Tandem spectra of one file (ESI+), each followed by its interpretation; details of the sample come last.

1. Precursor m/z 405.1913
373.1027 607
345.1089 443
330.1450 380
327.0977 250
313.1440 224 C19H21O4+ loss of C3H8O3
287.1278 342 C17H19O4+
255.1019 209 C16H15O3+
189.0912 465 C12H13O2+
151.0755 999 C9H11O2+
137.0597 269 C8H9O2+
Assignment: Likely formula C22H28O7 ([M+H]+, ion C22H29O7+). RT = 4.8 min

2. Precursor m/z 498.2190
231.0499 365 C9H11O7+
150.0763 373 C5H12NO4+
145.0496 440 C6H9O4+
133.0497 272 C5H9O4+
127.0392 981 C6H7O3+
115.0394 448 C5H7O3+
105.0186 999 C3H5O4+
97.0289 575 C5H5O2+
85.0290 584 C4H5O2+
69.0343 274 C4H5O+
Assignment: The ion is C20H36NO13+. RT = 4.8 min

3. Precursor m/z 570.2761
373.1856 433 C18H29O8+
355.1753 263
337.1647 234
319.1540 173
303.0497 220 C15H11O7+
229.1434 999 C12H21O4+
165.1274 286 C11H17O+
147.1168 181 C11H15+
127.0391 289 C6H7O3+
109.0288 212 C6H5O2+
Assignment: Likely formula C24H40O14 ([M+NH4]+, ion C24H44NO14+). RT = 4.8 min

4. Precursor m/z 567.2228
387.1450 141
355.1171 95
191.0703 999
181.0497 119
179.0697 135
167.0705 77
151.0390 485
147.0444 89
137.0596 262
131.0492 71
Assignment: No annotation. RT = 5.1 min

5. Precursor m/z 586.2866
405.1908 318 C22H29O7+
387.1800 184
355.1532 175
237.1134 74 C13H17O4+
193.0861 282 C11H13O3+
181.0861 300 C10H13O3+
179.0707 64 C10H11O3+
167.0704 999 C9H11O3+
163.0758 182 C10H11O2+
85.0291 62 C4H5O2+
Assignment: Likely formula C28H40O12 ([M+NH4]+, ion C28H44NO12+). RT = 4.7 min.
Structure candidates for C28H40O12 [M+NH4]+, most likely first: 45% COc1cc(CC(CO)C(COC2OC(C)C(O)C(O)C2O)Cc2cc(OC)c(O)c(OC)c2)cc(OC)c1O; 55% none of these

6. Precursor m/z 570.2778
373.1857 137 C18H29O8+
229.1435 999 C12H21O4+
193.1225 80 C12H17O2+
183.1381 138 C11H19O2+
177.0906 126 C11H13O2+
165.1276 293 C11H17O+
147.1169 207 C11H15+
145.0498 79 C6H9O4+
127.0392 175 C6H7O3+
109.0288 117 C6H5O2+
Assignment: Likely formula C24H40O14 ([M+NH4]+, ion C24H44NO14+). RT = 4.7 min

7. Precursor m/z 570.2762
395.0295 98
377.0189 175
303.0500 767 C15H11O7+
229.1435 999 C12H21O4+
211.1332 105 C12H19O3+
183.1377 122 C11H19O2+
165.1274 347 C11H17O+
147.1171 220 C11H15+
127.0392 151 C6H7O3+
85.0288 116 C4H5O2+
Assignment: Likely formula C24H40O14 ([M+NH4]+, ion C24H44NO14+). RT = 4.7 min

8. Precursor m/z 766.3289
521.2133 85
463.7167 80
389.1591 104 C21H25O7+
371.1482 767
361.1648 96 C20H25O6+
359.1488 999 C20H23O6+
339.1227 98 C20H19O5+
219.1019 207 C13H15O3+
189.0910 98 C12H13O2+
167.0702 199 C9H11O3+
Assignment: Likely formula C37H48O16 ([M+NH4]+, ion C37H52NO16+). RT = 5.0 min

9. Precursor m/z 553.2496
305.0555 284
304.0530 191
303.0500 233 C15H11O7+
229.1435 999 C12H21O4+
211.1330 98 C12H19O3+
183.1382 197 C11H19O2+
165.1275 546 C11H17O+
147.1169 358 C11H15+
145.0495 105 C6H9O4+
85.0290 134 C4H5O2+
Assignment: The ion is C24H41O14+. RT = 4.7 min

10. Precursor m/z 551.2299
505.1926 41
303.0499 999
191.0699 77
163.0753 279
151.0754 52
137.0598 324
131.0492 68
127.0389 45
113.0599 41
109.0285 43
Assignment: Not annotated. RT = 5.2 min

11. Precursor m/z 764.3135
517.1862 120
387.1439 377 C21H23O7+
355.1177 117 C20H19O6+
263.0916 173 C14H15O5+
205.0857 110 C12H13O3+
191.0703 999 C11H11O3+
163.0753 688 C10H11O2+
151.0391 505 C8H7O3+
137.0598 461 C8H9O2+
131.0492 139 C9H7O+
Assignment: Likely formula C37H46O16 ([M+NH4]+, ion C37H50NO16+). Class: Lignan glycosides. RT = 5.1 min

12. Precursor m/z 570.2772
373.1857 359 C18H29O8+
355.1759 128
319.1543 120
229.1435 999 C12H21O4+
193.1225 134 C12H17O2+
183.1378 133 C11H19O2+
165.1274 313 C11H17O+
147.1170 203 C11H15+
127.0392 406 C6H7O3+
109.0288 319 C6H5O2+
Assignment: Likely formula C24H40O14 ([M+NH4]+, ion C24H44NO14+). RT = 4.6 min

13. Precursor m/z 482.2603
285.1697 999 C15H25O5+
267.1590 589
229.1433 90 C12H21O4+
183.1383 46 C11H19O2+
165.1273 140 C11H17O+
147.1172 118 C11H15+
81.0706 36
Assignment: Likely formula C21H36O11 ([M+NH4]+, ion C21H40NO11+). RT = 5.1 min

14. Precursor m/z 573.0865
573.0850 999 C24H22NaO15+ (precursor)
529.2236 54
529.0950 83 C23H22NaO13+ loss of CO2
325.0318 204 C15H10NaO7+
324.0244 54 C15H9NaO7+•
299.0803 43
271.0424 379 C9H12NaO8+
244.1589 43
167.0318 113 C6H8NaO4+
127.0000 319 C3H4NaO4+
Assignment: [M+Na]+ of C24H22O15: Quercetin 3-O-malonylglucoside, O=C(O)CC(=O)OCC1OC(Oc2c(-c3ccc(O)c(O)c3)oc3cc(O)cc(O)c3c2=O)C(O)C(O)C1O, or an isomer much like it. RT = 4.9 min.
Structure candidates for C24H22O15 [M+Na]+, most likely first: 36% Quercetin 3-O-malonylglucoside, O=C(O)CC(=O)OCC1OC(Oc2c(-c3ccc(O)c(O)c3)oc3cc(O)cc(O)c3c2=O)C(O)C(O)C1O; 7% O=C(O)CC(=O)OC1C(O)C(CO)OC(Oc2c(-c3ccc(O)c(O)c3)oc3cc(O)cc(O)c3c2=O)C1O; 57% none of these

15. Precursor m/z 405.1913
355.1538 60 C21H23O5+ loss of CH6O2
323.1288 45 C20H19O4+ loss of C2H10O3
193.0861 295 C11H13O3+
181.0860 66 C10H13O3+
179.0702 41 C10H11O3+
167.0704 999 C9H11O3+
163.0754 238 C10H11O2+
161.0599 62 C10H9O2+
151.0755 61 C9H11O2+
131.0494 39
Assignment: The ion is C22H29O7+. RT = 4.7 min

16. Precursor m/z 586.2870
405.1909 323 C22H29O7+
387.1805 154
355.1540 217
233.1171 70 C14H17O3+
193.0861 307 C11H13O3+
181.0860 323 C10H13O3+
179.0707 64 C10H11O3+
167.0704 999 C9H11O3+
163.0753 201 C10H11O2+
85.0291 77 C4H5O2+
Assignment: Likely formula C28H40O12 ([M+NH4]+, ion C28H44NO12+). RT = 4.6 min.
Structure candidates for C28H40O12 [M+NH4]+, most likely first: 45% COc1cc(CC(CO)C(COC2OC(C)C(O)C(O)C2O)Cc2cc(OC)c(O)c(OC)c2)cc(OC)c1O; 55% none of these

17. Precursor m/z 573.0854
573.0851 999 C24H22NaO15+ (precursor)
529.0955 196 C23H22NaO13+ loss of CO2
511.0865 25
487.0847 68 C21H20NaO12+ loss of C3H2O3
325.0318 193 C15H10NaO7+
324.0239 79 C15H9NaO7+•
271.0424 363 C9H12NaO8+
227.0526 122 C8H12NaO6+
185.0422 28 C6H10NaO5+
Assignment: [M+Na]+ of C24H22O15. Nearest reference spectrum Quercetin 3-O-malonylglucoside, O=C(O)CC(=O)OCC1OC(Oc2c(-c3ccc(O)c(O)c3)oc3cc(O)cc(O)c3c2=O)C(O)C(O)C1O; the fit is partial, so an isomer is as likely. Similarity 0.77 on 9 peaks. RT = 4.7 min

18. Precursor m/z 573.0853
573.0851 999 C24H22NaO15+ (precursor)
529.2235 7
529.0953 178 C23H22NaO13+ loss of CO2
511.0823 10
487.0845 54 C21H20NaO12+ loss of C3H2O3
325.0316 152 C15H10NaO7+
324.0235 25
271.0425 133 C9H12NaO8+
227.0530 33 C8H12NaO6+
167.0318 8 C6H8NaO4+
Assignment: [M+Na]+ of C24H22O15. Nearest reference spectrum Quercetin 3-O-malonylglucoside, O=C(O)CC(=O)OCC1OC(Oc2c(-c3ccc(O)c(O)c3)oc3cc(O)cc(O)c3c2=O)C(O)C(O)C1O; the fit is partial, so an isomer is as likely. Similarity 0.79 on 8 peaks. RT = 4.7 min

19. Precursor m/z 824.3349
263.0920 144 C14H15O5+
209.0807 999 C11H13O4+
193.0862 679 C11H13O3+
191.0701 446 C11H11O3+
181.0859 203 C10H13O3+
181.0500 251 C9H9O4+
177.0544 96 C10H9O3+
167.0705 314 C9H11O3+
149.0602 109 C9H9O2+
85.0288 107 C4H5O2+
Assignment: Likely formula C39H50O18 ([M+NH4]+, ion C39H54NO18+). RT = 5.0 min.
Structure candidates for C39H50O18 [M+NH4]+, most likely first: 9% COc1cc(C2OCC3C(c4cc(OC)c(OC(CO)C(O)c5cc(OC)c(OC6OC(CO)C(O)C(O)C6O)c(OC)c5)c(OC)c4)OCC23)cc(OC)c1O; 7% COc1cc(C(O)C(CO)Oc2c(OC)cc(C3OCC4C(c5cc(OC)c(OC6OC(CO)C(O)C(O)C6O)c(OC)c5)OCC34)cc2OC)cc(OC)c1O; 84% none of these

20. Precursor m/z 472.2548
265.1430 110 C15H21O4+
247.1330 999 C15H19O3+
229.1224 257 C15H17O2+
219.1383 54 C14H19O2+
205.1228 56 C13H17O2+
201.1278 102 C14H17O+
187.1123 77 C13H15O+
163.0390 80 C9H7O3+
Assignment: Likely formula C23H34O9 ([M+NH4]+, ion C23H38NO9+). RT = 4.6 min

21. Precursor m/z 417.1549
417.1551 384 C22H25O8+ (precursor)
387.1445 197 C21H23O7+ loss of CH2O
235.0970 77 C13H15O4+
233.0806 171 C13H13O4+
205.0861 55 C12H13O3+
191.0703 425 C11H11O3+
181.0496 562 C9H9O4+
173.0597 158 C11H9O2+
167.0703 999 C9H11O3+
Assignment: The ion is C22H25O8+. RT = 5.2 min

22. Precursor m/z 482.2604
285.1695 999 C15H25O5+
267.1590 396
229.1435 81 C12H21O4+
183.1379 36
165.1274 139 C11H17O+
147.1169 115 C11H15+
Assignment: Likely formula C21H36O11 ([M+NH4]+, ion C21H40NO11+). RT = 5.2 min

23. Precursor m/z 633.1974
463.1392 167 C26H23O8+
329.1015 183 C18H17O6+
325.1076 211 C19H17O5+
301.0710 226 C16H13O6+
283.0603 190 C16H11O5+
193.0859 319 C11H13O3+
181.0859 999 C10H13O3+
163.0389 600 C9H7O3+
139.0389 633 C7H7O3+
123.0447 207 C7H7O2+
Assignment: Likely formula C34H32O12 ([M+H]+, ion C34H33O12+). RT = 5.0 min

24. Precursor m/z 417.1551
417.1548 382 C22H25O8+ (precursor)
387.1439 197 C21H23O7+ loss of CH2O
235.0966 75 C13H15O4+
233.0811 193 C13H13O4+
205.0861 83 C12H13O3+
191.0703 822 C11H11O3+
181.0495 775 C9H9O4+
173.0599 149 C11H9O2+
167.0703 999 C9H11O3+
131.0492 57 C9H7O+
Assignment: The ion is C22H25O8+. Class: Furanoid lignans. RT = 5.0 min

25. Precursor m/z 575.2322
575.2310 395 C24H40NaO14+ (precursor)
413.1782 999 C18H30NaO9+
251.1253 762 C12H20NaO4+
185.0422 51 C6H10NaO5+
Assignment: Likely formula C24H40O14 ([M+Na]+, ion C24H40NaO14+). Class: Fatty Acyls. RT = 4.7 min

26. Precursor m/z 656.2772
231.0502 101 C9H11O7+
229.1436 999 C12H21O4+
211.1329 108 C12H19O3+
183.1382 124 C11H19O2+
165.1275 282 C11H17O+
147.1170 162 C11H15+
145.0497 160 C6H9O4+
127.0392 345 C6H7O3+
105.0187 182 C3H5O4+
85.0290 204 C4H5O2+
Assignment: Likely formula C27H42O17 ([M+NH4]+, ion C27H46NO17+). RT = 4.9 min

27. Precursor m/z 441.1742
441.1735 999 C19H30NaO10+ (precursor)
397.1829 255 C18H30NaO8+ loss of CO2
355.1736 44 C16H28NaO7+ loss of C3H2O3
289.0541 21 C9H14NaO9+
279.1572 47 C14H24NaO4+
194.9207 12
73.0857 10
Assignment: Likely formula C19H30O10 ([M+Na]+, ion C19H30NaO10+). RT = 5.2 min

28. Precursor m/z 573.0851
573.0850 999 C24H22NaO15+ (precursor)
529.0954 174 C23H22NaO13+ loss of CO2
511.0827 21
487.0848 68 C21H20NaO12+ loss of C3H2O3
325.0318 190 C15H10NaO7+
324.0240 72 C15H9NaO7+•
271.0423 329 C9H12NaO8+
227.0526 126 C8H12NaO6+
185.0424 23 C6H10NaO5+
Assignment: Formula C24H22O15, ion [M+Na]+. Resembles Quercetin 3-O-malonylglucoside (O=C(O)CC(=O)OCC1OC(Oc2c(-c3ccc(O)c(O)c3)oc3cc(O)cc(O)c3c2=O)C(O)C(O)C1O) but not peak for peak; possibly an isomer. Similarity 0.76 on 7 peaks. RT = 4.8 min

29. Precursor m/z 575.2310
575.2310 387 C24H40NaO14+ (precursor)
413.1781 999 C18H30NaO9+
251.1253 700 C12H20NaO4+
185.0421 43 C6H10NaO5+
Assignment: Likely formula C24H40O14 ([M+Na]+, ion C24H40NaO14+). Class: Fatty Acyls. RT = 4.7 min

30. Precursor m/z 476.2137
165.0910 166 C10H13O2+
150.0765 84 C5H12NO4+
145.0495 109 C6H9O4+
133.0497 999 C5H9O4+
127.0391 56 C6H7O3+
115.0393 894 C5H7O3+
97.0289 375 C5H5O2+
87.0447 337 C4H7O2+
85.0291 138 C4H5O2+
69.0342 172 C4H5O+
Assignment: Likely formula C21H30O11 ([M+NH4]+, ion C21H34NO11+). Class: Organooxygen compounds. RT = 4.9 min.
Structure candidates for C21H30O11 [M+NH4]+, most likely first: 50% 2-Methoxy-4-allylphenyl 6-O-apio-furanosyl-glucopyranoside, C=CCc1ccc(OC2OC(COC3OCC(O)(CO)C3O)C(O)C(O)C2O)c(OC)c1; 4% Gein, C=CCc1ccc(OC2OC(COC3OCC(O)C(O)C3O)C(O)C(O)C2O)c(OC)c1; 46% none of these

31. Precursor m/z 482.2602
285.1696 999 C15H25O5+
267.1591 399
229.1433 70 C12H21O4+
183.1380 34
165.1274 171 C11H17O+
147.1169 128 C11H15+
Assignment: Likely formula C21H36O11 ([M+NH4]+, ion C21H40NO11+). RT = 5.0 min

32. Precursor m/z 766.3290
389.1603 113 C21H25O7+
371.1492 999 C21H23O6+
359.1493 889 C20H23O6+
339.1227 426 C20H19O5+
329.1395 175 C19H21O5+
327.1226 202 C19H19O5+
193.0867 107 C11H13O3+
189.0916 133 C12H13O2+
177.0915 121 C11H13O2+
167.0712 115 C9H11O3+
Assignment: Likely formula C37H48O16 ([M+NH4]+, ion C37H52NO16+). Class: 2-arylbenzofuran flavonoids. RT = 4.9 min

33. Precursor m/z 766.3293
389.1587 69
371.1490 136 C21H23O6+
361.1645 56 C20H25O6+
359.1488 999 C20H23O6+
329.1390 117 C19H21O5+
327.1229 230 C19H19O5+
189.0915 48 C12H13O2+
167.0701 51 C9H11O3+
163.0754 112 C10H11O2+
153.0548 78 C8H9O3+
Assignment: Likely formula C37H48O16 ([M+NH4]+, ion C37H52NO16+). Class: 2-arylbenzofuran flavonoids. RT = 4.8 min

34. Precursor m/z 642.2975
409.1862 216
305.1759 149 C18H25O4+
215.1644 203 C12H23O3+
197.1537 614 C12H21O2+
179.1431 999 C12H19O+
161.1326 499 C12H17+
127.0392 348 C6H7O3+
109.0290 106 C6H5O2+
105.0187 191 C3H5O4+
85.0290 251 C4H5O2+
Assignment: Likely formula C27H44O16 ([M+NH4]+, ion C27H48NO16+). RT = 5.0 min

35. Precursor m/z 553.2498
229.1435 999 C12H21O4+
211.1330 111 C12H19O3+
183.1382 204 C11H19O2+
165.1275 510 C11H17O+
147.1169 350 C11H15+
145.0499 86 C6H9O4+
127.0393 54 C6H7O3+
123.1168 75 C9H15+
85.0292 121 C4H5O2+
81.0704 74 C6H9+
Assignment: Likely formula C24H40O14 ([M+H]+, ion C24H41O14+). RT = 4.7 min

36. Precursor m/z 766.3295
389.1596 106 C21H25O7+
371.1482 288
361.1656 78 C20H25O6+
359.1488 999 C20H23O6+
357.1341 99 C20H21O6+
329.1385 225 C19H21O5+
327.1227 156 C19H19O5+
167.0705 89 C9H11O3+
163.0759 85 C10H11O2+
153.0547 78 C8H9O3+
Assignment: Likely formula C37H48O16 ([M+NH4]+, ion C37H52NO16+). RT = 4.8 min

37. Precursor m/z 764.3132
387.1438 371 C21H23O7+
355.1186 164 C20H19O6+
263.0922 149 C14H15O5+
191.0702 999 C11H11O3+
181.0496 101 C9H9O4+
179.0697 104 C10H11O3+
163.0754 490 C10H11O2+
151.0390 468 C8H7O3+
137.0599 356 C8H9O2+
131.0494 117 C9H7O+
Assignment: Likely formula C37H46O16 ([M+NH4]+, ion C37H50NO16+). RT = 5.1 min

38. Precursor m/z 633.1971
463.1385 198 C26H23O8+
343.1176 182 C19H19O6+
341.1017 149 C19H17O6+
329.1020 280 C18H17O6+
325.1060 170
301.1068 172 C17H17O5+
301.0708 362 C16H13O6+
181.0859 999 C10H13O3+
163.0390 836 C9H7O3+
139.0392 702 C7H7O3+
Assignment: Likely formula C34H32O12 ([M+H]+, ion C34H33O12+). RT = 4.7 min

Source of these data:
Organism or sample type: Ficus benghalensis
Acquired on: Orbitrap Fusion
Material: leaf
Setting: botanical garden, adult live plants
Project: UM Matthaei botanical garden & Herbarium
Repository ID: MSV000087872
